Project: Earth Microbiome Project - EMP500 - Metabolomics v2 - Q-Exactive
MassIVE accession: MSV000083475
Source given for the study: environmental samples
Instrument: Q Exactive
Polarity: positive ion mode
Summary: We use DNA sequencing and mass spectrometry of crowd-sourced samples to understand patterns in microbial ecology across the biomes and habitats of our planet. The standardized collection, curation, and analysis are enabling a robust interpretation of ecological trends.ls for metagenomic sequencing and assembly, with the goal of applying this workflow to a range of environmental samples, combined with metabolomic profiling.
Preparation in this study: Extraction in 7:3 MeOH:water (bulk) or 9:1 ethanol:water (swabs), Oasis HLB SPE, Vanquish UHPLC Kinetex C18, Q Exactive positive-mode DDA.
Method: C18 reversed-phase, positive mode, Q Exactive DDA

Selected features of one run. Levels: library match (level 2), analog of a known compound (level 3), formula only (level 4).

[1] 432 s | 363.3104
57.070 27 C4H9+
71.086 23 C5H11+
73.065 4 C4H9O+
85.101 15 C6H13+
89.060 100
107.070 5 C4H11O3+
133.086 33
151.097 5 C6H15O4+
195.123 16 C8H19O5+
363.306 10 precursor
Interpretation: C20H42O5, seen as [M+H]+. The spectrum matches 3,6,9,12-Tetraoxatetracosan-1-ol, CCCCCCCCCCCCOCCOCCOCCOCCO (MSI level 2). Chain isomers are possible.

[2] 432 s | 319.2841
57.070 36 C4H9+
69.070 3
71.086 25 C5H11+
81.070 3
85.101 17 C6H13+
89.060 100
107.070 6 C4H11O3+
133.086 17
151.096 22 C6H15O4+
263.047 4
Interpretation: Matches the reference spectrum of Triethylene Glycol Monododecyl Ether. Formula C18H38O4, ion [M+H]+, structure CCCCCCCCCCCCOCCOCCOCCO. Branching and double-bond position are not determined by this spectrum.

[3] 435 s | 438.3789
57.070 32 C4H9+
71.086 31 C5H11+
85.101 22 C6H13+
89.060 100
133.086 64
151.096 5 C6H15O4+
177.112 11
195.123 5 C8H19O5+
239.149 49 C10H23O6+
421.353 8 C23H49O6+
Interpretation: Ion C23H52NO6+, likely [M+NH4]+ of C23H48O6; structure open. Likely class: Organooxygen compounds.
Structure candidates for C23H48O6 [M+NH4]+, most likely first: 0.30 2-[2-[2-[2-(2-tridecoxyethoxy)ethoxy]ethoxy]ethoxy]ethanol, CCCCCCCCCCCCCOCCOCCOCCOCCOCCO | 0.70 none of these

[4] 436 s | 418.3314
95.085 32 C7H11+
96.044 34 C5H6NO+
135.117 39 C10H15+
166.123 100 C10H16NO+
222.185 31 C14H24NO+
236.201 48 C15H26NO+
248.201 45 C16H26NO+
288.232 83 C19H30NO+
382.310 50 C26H40NO+
400.321 89 C26H42NO2+
Interpretation: The ion is C26H44NO3+.

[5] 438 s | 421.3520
57.070 43 C4H9+
71.086 37 C5H11+
85.101 25 C6H13+
89.060 100
95.086 5 C7H11+
98.984 7
133.086 52
155.010 21
177.112 6
239.149 17 C10H23O6+
Interpretation: Ion C23H49O6+, likely [M+H]+ of C23H48O6; structure open. Likely class: Organooxygen compounds.
Structure candidates for C23H48O6 [M+H]+, most likely first: 0.48 2-[2-[2-[2-(2-tridecoxyethoxy)ethoxy]ethoxy]ethoxy]ethanol, CCCCCCCCCCCCCOCCOCCOCCOCCOCCO | 0.52 none of these

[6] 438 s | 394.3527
57.070 36 C4H9+
71.086 36 C5H11+
85.101 24 C6H13+
89.060 100
133.086 46
152.107 11 C9H14NO+
195.123 76 C8H19O5+
348.326 49
376.322 11
377.325 15 C21H45O5+
Interpretation: The ion is C21H48NO5+. Another ion of the same compound would help confirm this.

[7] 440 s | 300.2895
57.070 24 C4H9+
62.060 100 C2H8NO+
69.070 8 C5H9+
71.086 20 C5H11+
81.070 7 C6H9+
85.101 9 C6H13+
95.086 10 C7H11+
282.280 7
283.263 9 C18H35O2+
300.291 12 precursor
Interpretation: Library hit: Palmitoylethanolamide; C18H37NO2; [M+H]+; CCCCCCCCCCCCCCCC(=O)NCCO. Chain isomers are possible. Compound class: Organic acids and derivatives / Carboximidic acids and derivatives.

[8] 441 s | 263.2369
67.055 41 C5H7+
81.070 60 C6H9+
93.070 16 C7H9+
95.086 75 C7H11+
109.101 47 C8H13+
121.101 18 C9H13+
123.117 23 C9H15+
161.132 19 C12H17+
245.227 32 C18H29+
263.237 100 precursor
Interpretation: The ion is C18H31O+. Likely class: Fatty Acyls.

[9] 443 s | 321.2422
81.070 4 C6H9+
95.085 6 C7H11+
109.065 3 C7H9O+
121.101 4 C9H13+
123.080 21 C8H11O+
151.112 14 C10H15O+
179.143 46 C12H19O+
265.180 19 C16H25O3+
303.232 6 C20H31O2+
321.242 100 precursor
Interpretation: The ion is C20H33O3+.

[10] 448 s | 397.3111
69.070 100 C5H9+
81.070 15 C6H9+
95.085 15 C7H11+
107.085 11 C8H11+
109.101 13 C8H13+
111.117 26 C8H15+
133.101 9 C10H13+
147.117 10 C11H15+
379.298 15
397.309 38 precursor
Interpretation: The ion is C27H41O2+. Likely class: Steroids and steroid derivatives.

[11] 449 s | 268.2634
57.070 26 C4H9+
69.070 49 C5H9+
81.070 26 C6H9+
83.086 57 C6H11+
95.086 29 C7H11+
97.101 48 C7H13+
135.117 26 C10H15+
233.226 46 C17H29+
251.236 29 C17H31O+
268.263 100 precursor
Interpretation: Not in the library, but it fragments like FA 18:1 amide offset by -14.0157 = -CH2. (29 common, 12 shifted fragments) Ion C17H34NO+, neutral C17H33NO. Likely change: one CH2 fewer (demethylated form or lower homolog).

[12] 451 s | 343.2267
95.085 30 C7H11+
119.085 30 C9H11+
121.065 32 C8H9O+
121.101 33 C9H13+
161.132 40 C12H17+
171.116 38 C13H15+
185.132 28 C14H17+
199.148 29 C15H19+
259.132 29 C16H19O3+
343.225 100 precursor
Interpretation: The ion is C22H31O3+.

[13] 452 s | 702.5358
57.070 39 C4H9+
59.050 98 C3H7O+
71.086 35 C5H11+
73.065 14 C4H9O+
85.101 27 C6H13+
89.060 54 C4H9O2+
103.075 100 C5H11O2+
117.091 12 C6H13O2+
133.086 16 C6H13O3+
147.101 30 C7H15O3+
Interpretation: Ion C35H76NO12+, likely [M+NH4]+ of C35H72O12; structure open.
Structure candidates for C35H72O12 [M+NH4]+, most likely first: 0.50 CCCCCCCCCCCCOCCOCCOCCOCCOCCOCCOCCOCCOCCOCCOCCOC | 0.50 none of these

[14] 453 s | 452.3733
88.112 87 C5H14N+
95.086 27 C7H11+
105.070 50 C8H9+
110.060 26 C6H8NO+
123.044 35 C7H7O2+
347.258 48
416.352 77 C27H46NO2+
434.305 31
434.362 100 C27H48NO3+
452.374 40 precursor
Interpretation: The ion is C27H50NO4+.

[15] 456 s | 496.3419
95.085 18 C7H11+
152.071 34 C8H10NO2+
166.086 51 C9H12NO2+
178.086 16 C10H12NO2+
180.101 17 C10H14NO2+
192.101 17 C11H14NO2+
216.102 26 C13H14NO2+
436.321 78 C29H42NO2+
466.331 55 C30H44NO3+
496.340 100 precursor
Interpretation: The ion is C31H46NO4+.

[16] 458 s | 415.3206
69.070 14 C5H9+
81.070 20 C6H9+
95.085 33 C7H11+
109.101 25 C8H13+
119.085 100 C9H11+
121.101 13 C9H13+
123.117 15 C9H15+
135.116 12 C10H15+
397.311 14 C27H41O2+
415.319 31 precursor
Interpretation: The ion is C27H43O3+.

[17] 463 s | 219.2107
81.070 40 C6H9+
93.070 43 C7H9+
95.085 38 C7H11+
107.085 46 C8H11+
109.101 23 C8H13+
121.101 63 C9H13+
135.117 66 C10H15+
149.132 54 C11H17+
163.148 32 C12H19+
219.211 100 precursor
Interpretation: The ion is C16H27+.

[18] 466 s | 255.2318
57.070 81 C4H9+
69.070 100 C5H9+
71.086 67 C5H11+
81.070 63 C6H9+
83.086 73 C6H11+
95.085 59 C7H11+
97.101 67 C7H13+
135.117 54 C10H15+
149.132 53
219.210 67 C16H27+
Interpretation: The ion is C16H31O2+. Likely class: Fatty Acyls.

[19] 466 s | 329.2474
81.070 15 C6H9+
93.070 15 C7H9+
95.085 14 C7H11+
119.085 14 C9H11+
121.101 16 C9H13+
131.085 14 C10H11+
133.101 15 C10H13+
147.117 15 C11H15+
161.132 15 C12H17+
329.247 100 precursor
Interpretation: The ion is C22H33O2+. Likely class: Fatty Acyls.

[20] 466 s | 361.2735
67.055 7 C5H7+
81.070 20 C6H9+
95.085 16 C7H11+
109.065 6 C7H9O+
109.101 8 C8H13+
111.044 12 C6H7O2+
137.060 100 C8H9O2+
147.117 5 C11H15+
161.096 6 C11H13O+
361.273 7 precursor
Interpretation: The ion is C23H37O3+.

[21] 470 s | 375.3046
57.070 7 C4H9+
69.070 39 C5H9+
83.086 10 C6H11+
157.101 7 C12H13+
223.148 7 C17H19+
235.148 7 C18H19+
249.164 27 C19H21+
250.172 16 C19H22+•
251.179 11 C19H23+
375.305 100 precursor
Interpretation: The ion is C28H39+.

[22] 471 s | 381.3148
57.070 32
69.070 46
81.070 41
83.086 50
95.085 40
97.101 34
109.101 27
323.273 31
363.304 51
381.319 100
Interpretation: Not annotated.

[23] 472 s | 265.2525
69.070 54 C5H9+
81.070 34 C6H9+
83.086 52 C6H11+
95.085 43 C7H11+
97.101 46 C7H13+
109.101 29 C8H13+
121.101 27 C9H13+
135.117 34 C10H15+
247.242 35 C18H31+
265.252 100 precursor
Interpretation: The ion is C18H33O+. Likely class: Fatty Acyls.

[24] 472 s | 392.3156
57.070 37 C4H9+
85.065 26 C5H9O+
152.144 4 C10H18N+
164.143 10 C11H18N+
220.170 7 C14H22NO+
290.248 100 C19H32NO+
306.242 3
308.258 97 C19H34NO2+
374.305 3
392.316 46 precursor
Interpretation: Ion C24H42NO3+, likely [M+H]+ of C24H41NO3; structure open.

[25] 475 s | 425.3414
69.070 100 C5H9+
81.070 54 C6H9+
83.086 53 C6H11+
95.086 57 C7H11+
107.085 47 C8H11+
109.101 55 C8H13+
145.101 57 C11H13+
147.117 64 C11H15+
407.330 50 C29H43O+
425.343 83 precursor
Interpretation: The ion is C29H45O2+.

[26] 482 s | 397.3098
69.070 42 C5H9+
95.085 9 C7H11+
111.117 12 C8H15+
144.081 27
173.096 71 C12H13O+
175.112 28 C12H15O+
191.106 100 C12H15O2+
215.143 11 C15H19O+
379.299 31 C27H39O+
397.311 34 precursor
Interpretation: The ion is C27H41O2+. Likely class: Steroids and steroid derivatives.
Structure candidates for C27H40O2 [M+H]+, most likely first: 0.30 3-Hcto, CC(C)CC=CC(C)C1CCC2C3=C(CCC21C)C1(C)CCC(O)CC1=CC3=O | 0.70 none of these

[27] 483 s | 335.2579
67.055 21 C5H7+
71.086 23 C5H11+
81.070 40 C6H9+
93.070 10 C7H9+
95.085 41 C7H11+
99.080 19 C6H11O+
109.101 23 C8H13+
165.127 100 C11H17O+
317.248 15 C21H33O2+
335.258 50 precursor
Interpretation: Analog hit: FA 18:2;O | [M+H-H2O]+ | delta +56.0262 | +C3H4O. 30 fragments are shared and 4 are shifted. Ion formula C21H35O3+. The scaffold is a hypothesis.

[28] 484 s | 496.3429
95.085 16 C7H11+
152.070 25 C8H10NO2+
166.086 55 C9H12NO2+
178.086 16 C10H12NO2+
180.102 22 C10H14NO2+
192.102 18 C11H14NO2+
216.102 29 C13H14NO2+
284.165 19 C18H22NO2+
436.321 77 C29H42NO2+
496.341 100 precursor
Interpretation: The ion is C31H46NO4+.

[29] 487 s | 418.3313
57.070 40 C4H9+
85.065 32 C5H9O+
108.081 8 C7H10N+
152.143 7 C10H18N+
164.143 19 C11H18N+
232.206 4
316.263 97 C21H34NO+
334.274 100 C21H36NO2+
400.321 8 C26H42NO2+
418.331 49 precursor
Interpretation: The ion is C26H44NO3+.

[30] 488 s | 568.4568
57.070 4 C4H9+
62.060 5 C2H8NO+
67.054 4
81.070 20 C6H9+
84.081 7 C5H10N+
102.091 38 C5H12NO+
123.117 47 C9H15+
311.294 59 C20H39O2+
368.352 100 C23H46NO2+
568.458 24 precursor
Interpretation: Ion C33H62NO6+, likely [M+H]+ of C33H61NO6; structure open.
Structure candidates for C33H61NO6 [M+H]+, most likely first: 0.22 CCCCCCCCCCCCCCCCCC(=O)OCCN1C(C)(C)CC(OC(=O)CCC(=O)O)CC1(C)C (in silico) | 0.78 none of these
